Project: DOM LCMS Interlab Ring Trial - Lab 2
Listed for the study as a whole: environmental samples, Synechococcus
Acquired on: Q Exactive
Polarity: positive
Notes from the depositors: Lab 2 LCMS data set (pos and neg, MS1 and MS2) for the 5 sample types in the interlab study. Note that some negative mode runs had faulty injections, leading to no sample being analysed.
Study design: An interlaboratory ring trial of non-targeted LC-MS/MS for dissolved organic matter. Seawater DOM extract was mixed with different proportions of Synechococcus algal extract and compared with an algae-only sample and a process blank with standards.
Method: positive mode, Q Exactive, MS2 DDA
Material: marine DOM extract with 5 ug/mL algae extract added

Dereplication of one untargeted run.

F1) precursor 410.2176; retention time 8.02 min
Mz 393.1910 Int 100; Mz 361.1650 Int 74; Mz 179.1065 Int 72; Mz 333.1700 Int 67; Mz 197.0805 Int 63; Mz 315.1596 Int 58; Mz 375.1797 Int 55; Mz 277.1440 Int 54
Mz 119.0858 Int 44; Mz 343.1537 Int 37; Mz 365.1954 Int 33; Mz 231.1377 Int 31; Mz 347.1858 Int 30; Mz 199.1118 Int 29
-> Ion C21H32NO7+, likely [M+NH4]+ of C21H28O7; structure open.
Peaks:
- 393.1910 = C21H29O7+ loss of NH3
- 375.1797 = C21H27O6+ loss of H2O + NH3
- 365.1954 = C20H29O6+ loss of CH3NO
- 361.1650 = C20H25O6+ loss of CH7NO
- 347.1858 = C20H27O5+ loss of CH5NO2
- 343.1537 = C20H23O5+ loss of CH9NO2
- 333.1700 = C19H25O5+ loss of C2H7NO2
- 315.1596 = C19H23O4+ loss of C2H9NO3
- 277.1440 = C16H21O4+ loss of C5H11NO3
- 231.1377 = C15H19O2+ loss of C6H13NO5
- 199.1118 = C14H15O+
- 197.0805 = C10H13O4+
- 179.1065 = C11H15O2+
- 119.0858 = C9H11+

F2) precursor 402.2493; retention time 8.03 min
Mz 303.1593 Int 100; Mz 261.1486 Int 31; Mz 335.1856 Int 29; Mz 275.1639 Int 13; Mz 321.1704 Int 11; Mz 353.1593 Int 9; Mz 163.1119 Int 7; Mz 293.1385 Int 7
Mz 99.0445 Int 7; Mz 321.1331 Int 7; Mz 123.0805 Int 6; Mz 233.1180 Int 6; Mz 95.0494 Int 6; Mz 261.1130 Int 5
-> Ion C20H36NO7+, likely [M+NH4]+ of C20H32O7; structure open.
Peaks:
- 335.1856 = C19H27O5+ loss of CH9NO2
- 321.1704 = C18H25O5+ loss of C2H11NO2
- 303.1593 = C18H23O4+ loss of C2H13NO3
- 275.1639 = C17H23O3+ loss of C3H13NO4
- 163.1119 = C11H15O+
- 99.0445 = C5H7O2+
- 95.0494 = C6H7O+

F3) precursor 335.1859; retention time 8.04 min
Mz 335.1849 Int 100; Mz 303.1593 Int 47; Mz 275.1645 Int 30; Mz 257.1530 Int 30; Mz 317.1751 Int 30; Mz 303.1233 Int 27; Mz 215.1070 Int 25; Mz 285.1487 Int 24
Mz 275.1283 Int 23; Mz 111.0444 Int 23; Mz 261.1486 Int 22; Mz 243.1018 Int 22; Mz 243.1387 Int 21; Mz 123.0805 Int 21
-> The ion is C19H27O5+. Co-elutes with F2, which gives this ion as a fragment: possibly formed in the source.
Peaks:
- 335.1849 = C19H27O5+ (precursor)
- 317.1751 = C19H25O4+ loss of H2O
- 303.1593 = C18H23O4+ loss of CH4O
- 285.1487 = C18H21O3+ loss of CH6O2
- 275.1645 = C17H23O3+ loss of C2H4O2
- 275.1283 = C16H19O4+ loss of C3H8O
- 261.1486 = C16H21O3+ loss of C3H6O2
- 257.1530 = C17H21O2+ loss of C2H6O3
- 243.1387 = C16H19O2+ loss of C3H8O3
- 215.1070 = C14H15O2+ loss of C5H12O3
- 111.0444 = C6H7O2+

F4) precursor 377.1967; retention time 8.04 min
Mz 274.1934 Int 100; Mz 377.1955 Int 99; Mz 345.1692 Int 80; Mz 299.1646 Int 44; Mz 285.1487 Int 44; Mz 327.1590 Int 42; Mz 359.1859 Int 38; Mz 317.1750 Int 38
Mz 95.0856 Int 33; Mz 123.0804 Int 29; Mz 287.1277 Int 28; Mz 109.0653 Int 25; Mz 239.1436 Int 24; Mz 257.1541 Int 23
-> The ion is C21H29O6+.
Peaks:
- 377.1955 = C21H29O6+ (precursor)
- 359.1859 = C21H27O5+ loss of H2O
- 345.1692 = C20H25O5+ loss of CH4O
- 327.1590 = C20H23O4+ loss of CH6O2
- 317.1750 = C19H25O4+ loss of C2H4O2
- 299.1646 = C19H23O3+ loss of C2H6O3
- 287.1277 = C17H19O4+ loss of C4H10O2
- 285.1487 = C18H21O3+ loss of C3H8O3
- 274.1934 = C18H26O2+•
- 257.1541 = C17H21O2+ loss of C4H8O4
- 239.1436 = C17H19O+ loss of C4H10O5
- 109.0653 = C7H9O+
- 95.0856 = C7H11+

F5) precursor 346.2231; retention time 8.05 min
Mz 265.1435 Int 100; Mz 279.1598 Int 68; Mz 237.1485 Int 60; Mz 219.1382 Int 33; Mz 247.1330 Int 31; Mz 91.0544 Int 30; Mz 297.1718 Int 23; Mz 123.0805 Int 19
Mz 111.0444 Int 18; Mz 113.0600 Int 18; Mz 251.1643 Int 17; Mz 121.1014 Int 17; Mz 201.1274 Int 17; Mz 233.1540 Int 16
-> Ion C17H32NO6+, likely [M+NH4]+ of C17H28O6; structure open.
Peaks:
- 279.1598 = C16H23O4+ loss of CH9NO2
- 265.1435 = C15H21O4+ loss of C2H11NO2
- 251.1643 = C15H23O3+ loss of C2H9NO3
- 247.1330 = C15H19O3+ loss of C2H13NO3
- 237.1485 = C14H21O3+ loss of C3H11NO3
- 233.1540 = C15H21O2+ loss of C2H11NO4
- 219.1382 = C14H19O2+ loss of C3H13NO4
- 201.1274 = C14H17O+ loss of C3H15NO5
- 121.1014 = C9H13+
- 113.0600 = C6H9O2+
- 111.0444 = C6H7O2+
- 91.0544 = C7H7+

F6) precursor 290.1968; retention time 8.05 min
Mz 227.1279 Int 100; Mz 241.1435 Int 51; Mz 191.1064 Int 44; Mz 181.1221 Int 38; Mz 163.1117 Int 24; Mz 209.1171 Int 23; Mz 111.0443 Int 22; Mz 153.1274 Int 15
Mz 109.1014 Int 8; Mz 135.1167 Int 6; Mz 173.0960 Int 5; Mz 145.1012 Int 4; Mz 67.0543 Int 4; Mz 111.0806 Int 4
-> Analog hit: 4-Oxododecanedioic acid | O=C(O)CCCCCCCC(=O)CCC(=O)O | [M+NH4]+ | delta +28.0313 | +C2H4. Likely C14H24O5, observed as [M+NH4]+. The link is tentative.
Peaks:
- 227.1279 = C12H19O4+ loss of C2H9NO
- 209.1171 = C12H17O3+ loss of C2H11NO2
- 191.1064 = C12H15O2+ loss of C2H13NO3
- 181.1221 = C11H17O2+ loss of C3H11NO3
- 173.0960 = C12H13O+ loss of C2H15NO4
- 163.1117 = C11H15O+ loss of C3H13NO4
- 153.1274 = C10H17O+ loss of C4H11NO4
- 145.1012 = C11H13+ loss of C3H15NO5
- 135.1167 = C10H15+ loss of C4H13NO5
- 111.0806 = C7H11O+ loss of C7H17NO4
- 111.0443 = C6H7O2+ loss of C8H21NO3
- 109.1014 = C8H13+ loss of C6H15NO5

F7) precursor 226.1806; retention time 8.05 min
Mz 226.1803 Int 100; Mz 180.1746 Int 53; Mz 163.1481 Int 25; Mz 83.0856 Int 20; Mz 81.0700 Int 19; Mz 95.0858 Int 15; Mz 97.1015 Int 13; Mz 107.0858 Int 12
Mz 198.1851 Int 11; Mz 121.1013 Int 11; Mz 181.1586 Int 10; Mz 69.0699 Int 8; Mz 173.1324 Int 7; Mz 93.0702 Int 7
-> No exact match. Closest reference: FA 13:1;O2 ([M+H-H2O]+ 227.1642), shifted by -0.9840 (+HN -O). Ion formula C13H24NO2+. Likely change: O replaced by NH (such as acid to amide). Treat the relationship as a lead only.
Peaks:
- 226.1803 = C13H24NO2+ (precursor)
- 181.1586 = C12H21O+ loss of CH3NO
- 180.1746 = C12H22N+ loss of CH2O2
- 163.1481 = C12H19+ loss of CH5NO2
- 121.1013 = C9H13+ loss of C4H11NO2
- 107.0858 = C8H11+ loss of C5H13NO2
- 97.1015 = C7H13+ loss of C6H11NO2
- 95.0858 = C7H11+ loss of C6H13NO2
- 93.0702 = C7H9+ loss of C6H15NO2
- 83.0856 = C6H11+ loss of C7H13NO2
- 81.0700 = C6H9+ loss of C7H15NO2
- 69.0699 = C5H9+ loss of C8H15NO2

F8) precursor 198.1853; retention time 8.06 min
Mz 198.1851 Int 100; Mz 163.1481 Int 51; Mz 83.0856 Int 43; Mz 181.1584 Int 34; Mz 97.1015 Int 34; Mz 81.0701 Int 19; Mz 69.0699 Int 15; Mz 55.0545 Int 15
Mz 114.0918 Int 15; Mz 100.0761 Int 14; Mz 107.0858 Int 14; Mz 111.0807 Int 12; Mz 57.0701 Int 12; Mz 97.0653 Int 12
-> The ion is C12H24NO+.
Peaks:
- 198.1851 = C12H24NO+ (precursor)
- 181.1584 = C12H21O+ loss of NH3
- 163.1481 = C12H19+ loss of H2O + NH3
- 114.0918 = C6H12NO+ loss of C6H12
- 111.0807 = C7H11O+ loss of C5H13N
- 107.0858 = C8H11+ loss of C4H13NO
- 100.0761 = C5H10NO+ loss of C7H14
- 97.1015 = C7H13+ loss of C5H11NO
- 97.0653 = C6H9O+ loss of C6H15N
- 83.0856 = C6H11+ loss of C6H13NO
- 81.0701 = C6H9+ loss of C6H15NO
- 69.0699 = C5H9+ loss of C7H15NO
- 57.0701 = C4H9+ loss of C8H15NO
- 55.0545 = C4H7+ loss of C8H17NO

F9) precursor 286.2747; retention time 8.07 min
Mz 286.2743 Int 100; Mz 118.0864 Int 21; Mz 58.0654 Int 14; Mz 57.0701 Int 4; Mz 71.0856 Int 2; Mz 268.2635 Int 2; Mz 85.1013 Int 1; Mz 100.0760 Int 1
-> The ion is C17H36NO2+.
Peaks:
- 286.2743 = C17H36NO2+ (precursor)
- 268.2635 = C17H34NO+ loss of H2O
- 118.0864 = C5H12NO2+ loss of C12H24
- 100.0760 = C5H10NO+ loss of C12H26O
- 85.1013 = C6H13+
- 71.0856 = C5H11+
- 58.0654 = C3H8N+
- 57.0701 = C4H9+
Structure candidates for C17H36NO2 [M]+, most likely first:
- 0.43 2-carboxyethyl-dodecyl-dimethylazanium, CCCCCCCCCCCC[N+](C)(C)CCC(=O)O
- 0.57 other

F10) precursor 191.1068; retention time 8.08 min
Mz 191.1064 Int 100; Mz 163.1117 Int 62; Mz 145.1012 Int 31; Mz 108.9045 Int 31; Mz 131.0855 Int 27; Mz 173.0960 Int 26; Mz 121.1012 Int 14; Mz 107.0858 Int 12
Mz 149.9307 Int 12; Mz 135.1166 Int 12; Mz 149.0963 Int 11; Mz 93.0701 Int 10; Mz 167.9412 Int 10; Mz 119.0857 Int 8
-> The ion is C12H15O2+.
Peaks:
- 191.1064 = C12H15O2+ (precursor)
- 173.0960 = C12H13O+ loss of H2O
- 163.1117 = C11H15O+ loss of CO
- 149.0963 = C10H13O+ loss of C2H2O
- 145.1012 = C11H13+ loss of CH2O2
- 135.1166 = C10H15+ loss of C2O2
- 131.0855 = C10H11+ loss of C2H4O2
- 121.1012 = C9H13+ loss of C3H2O2
- 119.0857 = C9H11+ loss of C3H4O2
- 107.0858 = C8H11+ loss of C4H4O2
- 93.0701 = C7H9+ loss of C5H6O2

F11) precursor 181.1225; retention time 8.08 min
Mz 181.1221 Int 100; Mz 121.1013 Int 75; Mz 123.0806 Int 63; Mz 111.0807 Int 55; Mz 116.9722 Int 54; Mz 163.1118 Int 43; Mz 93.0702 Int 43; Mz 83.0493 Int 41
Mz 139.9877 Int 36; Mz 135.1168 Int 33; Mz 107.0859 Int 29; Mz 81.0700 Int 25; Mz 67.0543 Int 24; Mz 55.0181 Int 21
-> The ion is C11H17O2+. Co-elutes with F6, which gives this ion as a fragment: possibly formed in the source.
Peaks:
- 181.1221 = C11H17O2+ (precursor)
- 163.1118 = C11H15O+ loss of H2O
- 135.1168 = C10H15+ loss of CH2O2
- 121.1013 = C9H13+ loss of C2H4O2
- 111.0807 = C7H11O+ loss of C4H6O
- 107.0859 = C8H11+ loss of C3H6O2
- 93.0702 = C7H9+ loss of C4H8O2
- 83.0493 = C5H7O+ loss of C6H10O
- 81.0700 = C6H9+ loss of C5H8O2
- 67.0543 = C5H7+ loss of C6H10O2
- 55.0181 = C3H3O+ loss of C8H14O

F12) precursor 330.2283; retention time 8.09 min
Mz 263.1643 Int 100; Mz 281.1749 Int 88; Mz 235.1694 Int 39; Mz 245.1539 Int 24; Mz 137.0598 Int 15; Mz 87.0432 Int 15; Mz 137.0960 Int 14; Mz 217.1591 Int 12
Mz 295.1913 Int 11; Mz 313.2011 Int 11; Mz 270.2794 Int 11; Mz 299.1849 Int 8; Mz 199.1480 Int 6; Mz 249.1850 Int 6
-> The ion is C17H32NO5+.
Peaks:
- 313.2011 = C17H29O5+ loss of NH3
- 299.1849 = C16H27O5+ loss of CH5N
- 295.1913 = C17H27O4+ loss of H2O + NH3
- 281.1749 = C16H25O4+ loss of CH7NO
- 263.1643 = C16H23O3+ loss of CH9NO2
- 249.1850 = C16H25O2+ loss of CH7NO3
- 245.1539 = C16H21O2+ loss of CH11NO3
- 235.1694 = C15H23O2+ loss of C2H9NO3
- 217.1591 = C15H21O+ loss of C2H11NO4
- 199.1480 = C15H19+ loss of C2H13NO5
- 137.0960 = C9H13O+ loss of C8H19NO4
- 137.0598 = C8H9O2+ loss of C9H23NO3
- 87.0432 = C4H7O2+

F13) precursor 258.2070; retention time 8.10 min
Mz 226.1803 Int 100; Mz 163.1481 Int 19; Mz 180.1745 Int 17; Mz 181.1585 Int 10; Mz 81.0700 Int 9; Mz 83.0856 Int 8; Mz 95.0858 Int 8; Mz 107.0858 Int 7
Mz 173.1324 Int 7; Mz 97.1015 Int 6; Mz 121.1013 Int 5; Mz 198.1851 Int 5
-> The ion is C14H28NO3+.
Peaks:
- 226.1803 = C13H24NO2+ loss of CH4O
- 198.1851 = C12H24NO+ loss of C2H4O2
- 181.1585 = C12H21O+ loss of C2H7NO2
- 180.1745 = C12H22N+ loss of C2H6O3
- 173.1324 = C13H17+ loss of CH11NO3
- 163.1481 = C12H19+ loss of C2H9NO3
- 121.1013 = C9H13+ loss of C5H15NO3
- 107.0858 = C8H11+ loss of C6H17NO3
- 97.1015 = C7H13+ loss of C7H15NO3
- 95.0858 = C7H11+ loss of C7H17NO3
- 83.0856 = C6H11+ loss of C8H17NO3
- 81.0700 = C6H9+ loss of C8H19NO3

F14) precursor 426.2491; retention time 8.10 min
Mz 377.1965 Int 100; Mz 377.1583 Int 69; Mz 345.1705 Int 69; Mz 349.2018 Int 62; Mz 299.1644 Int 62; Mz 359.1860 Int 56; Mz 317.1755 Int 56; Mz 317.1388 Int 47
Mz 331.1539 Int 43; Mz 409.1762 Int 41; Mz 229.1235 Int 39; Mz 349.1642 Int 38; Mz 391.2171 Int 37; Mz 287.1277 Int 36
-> Ion C22H36NO7+, likely [M+NH4]+ of C22H32O7; structure open.
Peaks:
- 377.1965 = C21H29O6+ loss of CH7NO
- 359.1860 = C21H27O5+ loss of CH9NO2
- 349.2018 = C20H29O5+ loss of C2H7NO2
- 349.1642 = C19H25O6+ loss of C3H11NO
- 345.1705 = C20H25O5+ loss of C2H11NO2
- 331.1539 = C19H23O5+ loss of C3H13NO2
- 317.1755 = C19H25O4+ loss of C3H11NO3
- 299.1644 = C19H23O3+ loss of C3H13NO4
- 229.1235 = C15H17O2+ loss of C7H19NO5

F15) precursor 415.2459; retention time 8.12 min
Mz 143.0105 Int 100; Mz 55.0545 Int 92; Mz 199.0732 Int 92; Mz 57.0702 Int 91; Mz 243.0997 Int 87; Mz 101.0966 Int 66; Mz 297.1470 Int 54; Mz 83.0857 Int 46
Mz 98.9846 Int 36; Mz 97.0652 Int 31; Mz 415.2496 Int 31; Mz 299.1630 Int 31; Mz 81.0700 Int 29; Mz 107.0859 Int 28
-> Ion C18H40O8P+, likely [M+H]+ of C18H39O8P; structure open. Class: Organic phosphoric acids and derivatives.
Peaks:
- 415.2496 = C18H40O8P+ (precursor)
- 299.1630 = C12H28O6P+ loss of C6H12O2
- 297.1470 = C12H26O6P+ loss of C6H14O2
- 243.0997 = C8H20O6P+ loss of C10H20O2
- 199.0732 = C6H16O5P+
- 143.0105 = C2H8O5P+
- 107.0859 = C8H11+
- 101.0966 = C6H13O+
- 98.9846 = H4O4P+
- 97.0652 = C6H9O+
- 83.0857 = C6H11+
- 81.0700 = C6H9+
- 57.0702 = C4H9+
- 55.0545 = C4H7+
Structure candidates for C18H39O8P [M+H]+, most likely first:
- 0.07 bis(2-butoxyethyl) 2-(3-hydroxybutoxy)ethyl phosphate, CCCCOCCOP(=O)(OCCOCCCC)OCCOCCC(C)O
- 0.04 bis(2-butoxyethyl) 2-(4-hydroxybutoxy)ethyl phosphate, CCCCOCCOP(=O)(OCCOCCCC)OCCOCCCCO
- 0.89 other

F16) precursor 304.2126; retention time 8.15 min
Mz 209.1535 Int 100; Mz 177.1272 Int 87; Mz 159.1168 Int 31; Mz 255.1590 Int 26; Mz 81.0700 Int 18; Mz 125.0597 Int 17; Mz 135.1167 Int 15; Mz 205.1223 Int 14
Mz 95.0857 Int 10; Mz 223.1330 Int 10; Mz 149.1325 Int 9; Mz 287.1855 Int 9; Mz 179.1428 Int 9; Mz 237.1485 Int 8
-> The ion is C15H30NO5+.
Peaks:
- 287.1855 = C15H27O5+ loss of NH3
- 255.1590 = C14H23O4+ loss of CH7NO
- 237.1485 = C14H21O3+ loss of CH9NO2
- 223.1330 = C13H19O3+ loss of C2H11NO2
- 209.1535 = C13H21O2+ loss of C2H9NO3
- 205.1223 = C13H17O2+ loss of C2H13NO3
- 179.1428 = C12H19O+ loss of C3H11NO4
- 177.1272 = C12H17O+ loss of C3H13NO4
- 159.1168 = C12H15+ loss of C3H15NO5
- 149.1325 = C11H17+ loss of C4H13NO5
- 135.1167 = C10H15+ loss of C5H15NO5
- 125.0597 = C7H9O2+ loss of C8H21NO3
- 95.0857 = C7H11+
- 81.0700 = C6H9+

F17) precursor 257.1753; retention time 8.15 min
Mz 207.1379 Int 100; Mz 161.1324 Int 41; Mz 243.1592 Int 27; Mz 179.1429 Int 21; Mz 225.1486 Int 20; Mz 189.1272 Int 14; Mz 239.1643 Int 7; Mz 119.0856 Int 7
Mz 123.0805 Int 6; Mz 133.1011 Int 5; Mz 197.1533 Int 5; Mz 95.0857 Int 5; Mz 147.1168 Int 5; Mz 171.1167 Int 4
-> The ion is C14H25O4+.
Peaks:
- 243.1592 = C13H23O4+ loss of CH2
- 239.1643 = C14H23O3+ loss of H2O
- 225.1486 = C13H21O3+ loss of CH4O
- 207.1379 = C13H19O2+ loss of CH6O2
- 197.1533 = C12H21O2+ loss of C2H4O2
- 189.1272 = C13H17O+ loss of CH8O3
- 179.1429 = C12H19O+ loss of C2H6O3
- 171.1167 = C13H15+ loss of CH10O4
- 161.1324 = C12H17+ loss of C2H8O4
- 147.1168 = C11H15+ loss of C3H10O4
- 133.1011 = C10H13+ loss of C4H12O4
- 119.0856 = C9H11+ loss of C5H14O4
- 95.0857 = C7H11+ loss of C7H14O4

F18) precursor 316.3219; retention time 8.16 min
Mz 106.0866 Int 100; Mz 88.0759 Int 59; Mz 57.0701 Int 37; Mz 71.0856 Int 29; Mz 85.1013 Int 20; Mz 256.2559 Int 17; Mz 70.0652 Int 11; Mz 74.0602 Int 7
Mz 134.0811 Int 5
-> The ion is C19H42NO2+.
Peaks:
- 85.1013 = C6H13+
- 71.0856 = C5H11+
- 57.0701 = C4H9+

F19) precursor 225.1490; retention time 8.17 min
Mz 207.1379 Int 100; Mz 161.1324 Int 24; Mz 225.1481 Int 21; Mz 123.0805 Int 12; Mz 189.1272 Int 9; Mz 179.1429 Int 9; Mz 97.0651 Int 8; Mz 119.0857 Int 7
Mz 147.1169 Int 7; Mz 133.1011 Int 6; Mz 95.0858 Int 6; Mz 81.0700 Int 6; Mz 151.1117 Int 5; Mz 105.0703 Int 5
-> The ion is C13H21O3+.
Peaks:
- 225.1481 = C13H21O3+ (precursor)
- 207.1379 = C13H19O2+ loss of H2O
- 189.1272 = C13H17O+ loss of 2 H2O
- 179.1429 = C12H19O+ loss of CH2O2
- 161.1324 = C12H17+ loss of CH2O2 + H2O
- 151.1117 = C10H15O+ loss of C3H6O2
- 147.1169 = C11H15+ loss of C2H6O3
- 133.1011 = C10H13+ loss of C3H8O3
- 119.0857 = C9H11+ loss of C4H10O3
- 105.0703 = C8H9+ loss of C5H12O3
- 97.0651 = C6H9O+ loss of C7H12O2
- 95.0858 = C7H11+ loss of C6H10O3
- 81.0700 = C6H9+ loss of C7H12O3

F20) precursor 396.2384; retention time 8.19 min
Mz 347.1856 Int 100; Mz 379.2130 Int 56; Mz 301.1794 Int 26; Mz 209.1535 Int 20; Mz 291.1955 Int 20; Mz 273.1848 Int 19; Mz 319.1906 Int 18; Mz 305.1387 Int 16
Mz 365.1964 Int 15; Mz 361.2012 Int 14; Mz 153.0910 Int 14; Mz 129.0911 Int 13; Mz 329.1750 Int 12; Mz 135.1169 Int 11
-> The ion is C21H34NO6+.
Peaks:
- 379.2130 = C21H31O6+ loss of NH3
- 365.1964 = C20H29O6+ loss of CH5N
- 361.2012 = C21H29O5+ loss of H2O + NH3
- 347.1856 = C20H27O5+ loss of CH7NO
- 329.1750 = C20H25O4+ loss of CH9NO2
- 319.1906 = C19H27O4+ loss of C2H7NO2
- 301.1794 = C19H25O3+ loss of C2H9NO3
- 291.1955 = C18H27O3+ loss of C3H7NO3
- 273.1848 = C18H25O2+ loss of C3H9NO4
- 209.1535 = C13H21O2+ loss of C8H13NO4
- 153.0910 = C9H13O2+
- 135.1169 = C10H15+
- 129.0911 = C7H13O2+

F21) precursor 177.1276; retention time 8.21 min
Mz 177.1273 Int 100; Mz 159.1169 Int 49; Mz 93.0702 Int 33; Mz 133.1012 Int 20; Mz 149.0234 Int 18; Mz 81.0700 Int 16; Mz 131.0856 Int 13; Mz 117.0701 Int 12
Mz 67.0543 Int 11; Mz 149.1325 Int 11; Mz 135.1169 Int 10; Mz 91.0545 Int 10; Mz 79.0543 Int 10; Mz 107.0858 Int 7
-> The ion is C12H17O+.
Peaks:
- 177.1273 = C12H17O+ (precursor)
- 159.1169 = C12H15+ loss of H2O
- 149.1325 = C11H17+ loss of CO
- 135.1169 = C10H15+ loss of C2H2O
- 133.1012 = C10H13+ loss of C2H4O
- 131.0856 = C10H11+ loss of C2H6O
- 117.0701 = C9H9+ loss of C3H8O
- 107.0858 = C8H11+ loss of C4H6O
- 93.0702 = C7H9+ loss of C5H8O
- 91.0545 = C7H7+ loss of C5H10O
- 81.0700 = C6H9+ loss of C6H8O
- 79.0543 = C6H7+ loss of C6H10O
- 67.0543 = C5H7+ loss of C7H10O

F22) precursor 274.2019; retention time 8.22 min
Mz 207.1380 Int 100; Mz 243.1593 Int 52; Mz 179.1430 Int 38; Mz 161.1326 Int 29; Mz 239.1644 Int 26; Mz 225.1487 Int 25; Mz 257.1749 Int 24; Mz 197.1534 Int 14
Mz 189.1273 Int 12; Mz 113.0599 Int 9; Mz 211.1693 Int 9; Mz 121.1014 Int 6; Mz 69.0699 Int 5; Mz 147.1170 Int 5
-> The ion is C14H28NO4+.
Peaks:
- 257.1749 = C14H25O4+ loss of NH3
- 243.1593 = C13H23O4+ loss of CH5N
- 239.1644 = C14H23O3+ loss of H2O + NH3
- 225.1487 = C13H21O3+ loss of CH7NO
- 211.1693 = C13H23O2+ loss of CH5NO2
- 207.1380 = C13H19O2+ loss of CH9NO2
- 197.1534 = C12H21O2+ loss of C2H7NO2
- 189.1273 = C13H17O+ loss of CH11NO3
- 179.1430 = C12H19O+ loss of C2H9NO3
- 161.1326 = C12H17+ loss of C2H11NO4
- 147.1170 = C11H15+ loss of C3H13NO4
- 121.1014 = C9H13+ loss of C5H15NO4
- 113.0599 = C6H9O2+ loss of C8H19NO2
- 69.0699 = C5H9+

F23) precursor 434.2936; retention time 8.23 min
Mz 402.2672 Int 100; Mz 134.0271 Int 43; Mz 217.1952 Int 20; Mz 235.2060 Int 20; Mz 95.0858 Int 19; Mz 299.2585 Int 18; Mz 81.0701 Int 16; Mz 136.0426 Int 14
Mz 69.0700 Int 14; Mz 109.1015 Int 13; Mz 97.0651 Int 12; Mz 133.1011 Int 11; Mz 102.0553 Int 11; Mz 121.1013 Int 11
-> Ion C22H44NO5S+, likely [M+H]+ of C22H43NO5S; structure open.
Peaks:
- 402.2672 = C21H40NO4S+ loss of CH4O
- 299.2585 = C18H35O3+ loss of C4H9NO2S
- 235.2060 = C16H27O+ loss of C6H17NO4S
- 217.1952 = C16H25+
- 136.0426 = C4H10NO2S+
- 134.0271 = C4H8NO2S+
- 133.1011 = C10H13+
- 121.1013 = C9H13+
- 109.1015 = C8H13+
- 102.0553 = C4H8NO2+
- 97.0651 = C6H9O+
- 95.0858 = C7H11+
- 81.0701 = C6H9+
- 69.0700 = C5H9+

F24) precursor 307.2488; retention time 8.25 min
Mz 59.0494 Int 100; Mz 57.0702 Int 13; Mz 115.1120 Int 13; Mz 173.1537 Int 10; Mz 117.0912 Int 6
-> Ion C16H35O5+, likely [M+H]+ of C16H34O5; structure open.
Peaks:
- 173.1537 = C10H21O2+ loss of C6H14O3
- 117.0912 = C6H13O2+ loss of C10H22O3
- 115.1120 = C7H15O+ loss of C9H20O4
- 59.0494 = C3H7O+
- 57.0702 = C4H9+
Structure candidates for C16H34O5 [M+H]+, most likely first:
- 0.30 CCCCOCC(C)OCC(C)OCC(C)OCC(C)O
- 0.24 3-[3-[3-(3-butoxypropoxy)propoxy]propoxy]propan-1-ol, CCCCOCCCOCCCOCCCOCCCO
- 0.05 2-[2-[2-(2-butoxypropoxy)propoxy]propoxy]propan-1-ol, CCCCOC(C)COC(C)COC(C)COC(C)CO
- 0.41 other

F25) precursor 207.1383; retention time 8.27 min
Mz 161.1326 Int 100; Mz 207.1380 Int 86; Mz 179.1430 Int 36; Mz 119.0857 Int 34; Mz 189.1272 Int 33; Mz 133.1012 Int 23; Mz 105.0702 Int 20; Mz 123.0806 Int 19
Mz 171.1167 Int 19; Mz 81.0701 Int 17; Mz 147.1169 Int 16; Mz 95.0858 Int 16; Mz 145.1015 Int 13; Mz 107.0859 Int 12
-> The ion is C13H19O2+. Possibly an in-source product of F22.
Peaks:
- 207.1380 = C13H19O2+ (precursor)
- 189.1272 = C13H17O+ loss of H2O
- 179.1430 = C12H19O+ loss of CO
- 171.1167 = C13H15+ loss of 2 H2O
- 161.1326 = C12H17+ loss of CH2O2
- 147.1169 = C11H15+ loss of C2H4O2
- 145.1015 = C11H13+ loss of C2H6O2
- 133.1012 = C10H13+ loss of C3H6O2
- 119.0857 = C9H11+ loss of C4H8O2
- 107.0859 = C8H11+ loss of C5H8O2
- 105.0702 = C8H9+ loss of C5H10O2
- 95.0858 = C7H11+ loss of C6H8O2
- 81.0701 = C6H9+ loss of C7H10O2

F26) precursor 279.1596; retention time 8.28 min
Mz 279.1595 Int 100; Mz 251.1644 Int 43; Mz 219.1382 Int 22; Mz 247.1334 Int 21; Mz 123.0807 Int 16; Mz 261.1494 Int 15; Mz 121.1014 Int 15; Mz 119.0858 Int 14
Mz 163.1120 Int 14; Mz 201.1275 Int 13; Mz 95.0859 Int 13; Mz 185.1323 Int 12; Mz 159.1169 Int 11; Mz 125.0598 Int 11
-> The ion is C16H23O4+.
Peaks:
- 279.1595 = C16H23O4+ (precursor)
- 261.1494 = C16H21O3+ loss of H2O
- 251.1644 = C15H23O3+ loss of CO
- 247.1334 = C15H19O3+ loss of CH4O
- 219.1382 = C14H19O2+ loss of C2H4O2
- 201.1275 = C14H17O+ loss of C2H6O3
- 185.1323 = C14H17+ loss of C2H6O4
- 163.1120 = C11H15O+ loss of C5H8O3
- 159.1169 = C12H15+ loss of C4H8O4
- 125.0598 = C7H9O2+ loss of C9H14O2
- 121.1014 = C9H13+ loss of C7H10O4
- 119.0858 = C9H11+ loss of C7H12O4
- 95.0859 = C7H11+ loss of C9H12O4

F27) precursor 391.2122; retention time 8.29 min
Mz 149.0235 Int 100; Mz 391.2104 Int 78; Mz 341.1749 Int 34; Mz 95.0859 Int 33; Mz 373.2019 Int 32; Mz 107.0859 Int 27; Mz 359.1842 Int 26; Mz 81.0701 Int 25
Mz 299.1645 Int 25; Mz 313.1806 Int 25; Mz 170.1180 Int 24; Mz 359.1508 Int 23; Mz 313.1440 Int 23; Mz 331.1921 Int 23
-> Ion C22H31O6+, likely [M+H]+ of C22H30O6; structure open.
Peaks:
- 391.2104 = C22H31O6+ (precursor)
- 373.2019 = C22H29O5+ loss of H2O
- 341.1749 = C21H25O4+ loss of CH6O2
- 331.1921 = C20H27O4+ loss of C2H4O2
- 313.1806 = C20H25O3+ loss of C2H6O3
- 313.1440 = C19H21O4+ loss of C3H10O2
- 299.1645 = C19H23O3+ loss of C3H8O3
- 149.0235 = C8H5O3+
- 107.0859 = C8H11+
- 95.0859 = C7H11+
- 81.0701 = C6H9+
Structure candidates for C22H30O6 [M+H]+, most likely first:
- 0.16 Neoquassin, COC1=CC(C)C2CC3OC(O)CC4C(C)=C(OC)C(=O)C(C2(C)C1=O)C34C
- 0.07 COc1c(C(C)C)c(O)c(O)c2c1C(OC)C1OC(=O)C23CCCC(C)(C)C13
- 0.06 6,7-Dimethoxy-7-epirosmanol, COC1c2cc(C(C)C)c(O)c(O)c2C23CCCC(C)(C)C2C1(OC)OC3=O
- 0.71 other

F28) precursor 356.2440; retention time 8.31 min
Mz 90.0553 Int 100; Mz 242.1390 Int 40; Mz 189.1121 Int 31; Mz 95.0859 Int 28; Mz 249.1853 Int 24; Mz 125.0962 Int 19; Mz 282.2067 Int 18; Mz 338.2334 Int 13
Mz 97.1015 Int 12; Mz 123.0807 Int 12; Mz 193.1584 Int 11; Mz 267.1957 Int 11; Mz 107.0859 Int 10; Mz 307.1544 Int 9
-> The ion is C19H34NO5+. Class: Carboxylic acids and derivatives.
Peaks:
- 338.2334 = C19H32NO4+ loss of H2O
- 282.2067 = C16H28NO3+ loss of C3H6O2
- 267.1957 = C16H27O3+ loss of C3H7NO2
- 249.1853 = C16H25O2+ loss of C3H9NO3
- 242.1390 = C12H20NO4+ loss of C7H14O
- 193.1584 = C13H21O+ loss of C6H13NO4
- 189.1121 = C9H17O4+ loss of C10H17NO
- 125.0962 = C8H13O+
- 107.0859 = C8H11+
- 97.1015 = C7H13+
- 95.0859 = C7H11+
- 90.0553 = C3H8NO2+

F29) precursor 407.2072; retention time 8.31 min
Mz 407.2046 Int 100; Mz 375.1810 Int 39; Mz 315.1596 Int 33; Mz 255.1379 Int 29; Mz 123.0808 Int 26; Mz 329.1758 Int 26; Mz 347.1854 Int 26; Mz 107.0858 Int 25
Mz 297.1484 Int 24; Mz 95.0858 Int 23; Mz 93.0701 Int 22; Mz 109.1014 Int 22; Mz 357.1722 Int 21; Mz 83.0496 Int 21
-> Ion C22H31O7+, likely [M+H]+ of C22H30O7; structure open.
Peaks:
- 407.2046 = C22H31O7+ (precursor)
- 375.1810 = C21H27O6+ loss of CH4O
- 347.1854 = C20H27O5+ loss of C2H4O2
- 329.1758 = C20H25O4+ loss of C2H6O3
- 315.1596 = C19H23O4+ loss of C3H8O3
- 297.1484 = C19H21O3+ loss of C3H10O4
- 255.1379 = C17H19O2+ loss of C5H12O5
- 109.1014 = C8H13+
- 107.0858 = C8H11+
- 95.0858 = C7H11+
- 93.0701 = C7H9+
- 83.0496 = C5H7O+

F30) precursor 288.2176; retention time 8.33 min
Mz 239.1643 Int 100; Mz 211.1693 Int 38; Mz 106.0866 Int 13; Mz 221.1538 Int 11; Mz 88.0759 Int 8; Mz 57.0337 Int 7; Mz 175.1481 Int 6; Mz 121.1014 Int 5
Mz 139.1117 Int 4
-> The ion is C15H30NO4+.
Peaks:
- 239.1643 = C14H23O3+ loss of CH7NO
- 221.1538 = C14H21O2+ loss of CH9NO2
- 211.1693 = C13H23O2+ loss of C2H7NO2
- 175.1481 = C13H19+ loss of C2H11NO4
- 139.1117 = C9H15O+ loss of C6H15NO3
- 121.1014 = C9H13+ loss of C6H17NO4
- 57.0337 = C3H5O+

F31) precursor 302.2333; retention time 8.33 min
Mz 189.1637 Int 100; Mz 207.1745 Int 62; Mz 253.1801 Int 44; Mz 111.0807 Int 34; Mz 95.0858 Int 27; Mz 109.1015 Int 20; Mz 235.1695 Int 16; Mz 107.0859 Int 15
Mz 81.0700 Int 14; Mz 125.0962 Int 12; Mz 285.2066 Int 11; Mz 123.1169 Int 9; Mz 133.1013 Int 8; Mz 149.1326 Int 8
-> The ion is C16H32NO4+.
Peaks:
- 285.2066 = C16H29O4+ loss of NH3
- 253.1801 = C15H25O3+ loss of CH7NO
- 235.1695 = C15H23O2+ loss of CH9NO2
- 207.1745 = C14H23O+ loss of C2H9NO3
- 189.1637 = C14H21+ loss of C2H11NO4
- 149.1326 = C11H17+ loss of C5H15NO4
- 133.1013 = C10H13+ loss of C6H19NO4
- 125.0962 = C8H13O+ loss of C8H19NO3
- 123.1169 = C9H15+ loss of C7H17NO4
- 111.0807 = C7H11O+ loss of C9H21NO3
- 109.1015 = C8H13+ loss of C8H19NO4
- 107.0859 = C8H11+ loss of C8H21NO4
- 95.0858 = C7H11+
- 81.0700 = C6H9+

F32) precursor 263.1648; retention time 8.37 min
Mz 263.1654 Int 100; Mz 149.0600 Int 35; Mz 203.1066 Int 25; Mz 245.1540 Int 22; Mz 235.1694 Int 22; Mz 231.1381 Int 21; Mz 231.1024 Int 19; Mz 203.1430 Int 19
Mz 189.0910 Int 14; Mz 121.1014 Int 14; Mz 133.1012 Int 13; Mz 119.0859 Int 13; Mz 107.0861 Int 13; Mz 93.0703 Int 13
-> The ion is C16H23O3+.
Peaks:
- 263.1654 = C16H23O3+ (precursor)
- 245.1540 = C16H21O2+ loss of H2O
- 235.1694 = C15H23O2+ loss of CO
- 231.1381 = C15H19O2+ loss of CH4O
- 203.1430 = C14H19O+ loss of C2H4O2
- 203.1066 = C13H15O2+ loss of C3H8O
- 189.0910 = C12H13O2+ loss of C4H10O
- 149.0600 = C9H9O2+ loss of C7H14O
- 133.1012 = C10H13+ loss of C6H10O3
- 121.1014 = C9H13+ loss of C7H10O3
- 119.0859 = C9H11+ loss of C7H12O3
- 107.0861 = C8H11+ loss of C8H12O3
- 93.0703 = C7H9+ loss of C9H14O3

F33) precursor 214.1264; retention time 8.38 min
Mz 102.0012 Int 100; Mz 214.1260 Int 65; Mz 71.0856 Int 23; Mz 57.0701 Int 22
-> [M+H]+ of C11H19NOS: Octhilinone, CCCCCCCCn1sccc1=O.
Peaks:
- 214.1260 = C11H20NOS+ (precursor)
- 102.0012 = C3H4NOS+ loss of C8H16
- 71.0856 = C5H11+ from *CCCCC
- 57.0701 = C4H9+ from *CCCC
Structure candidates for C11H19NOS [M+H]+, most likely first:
- 0.97 Octhilinone, CCCCCCCCn1sccc1=O
- 0.03 other
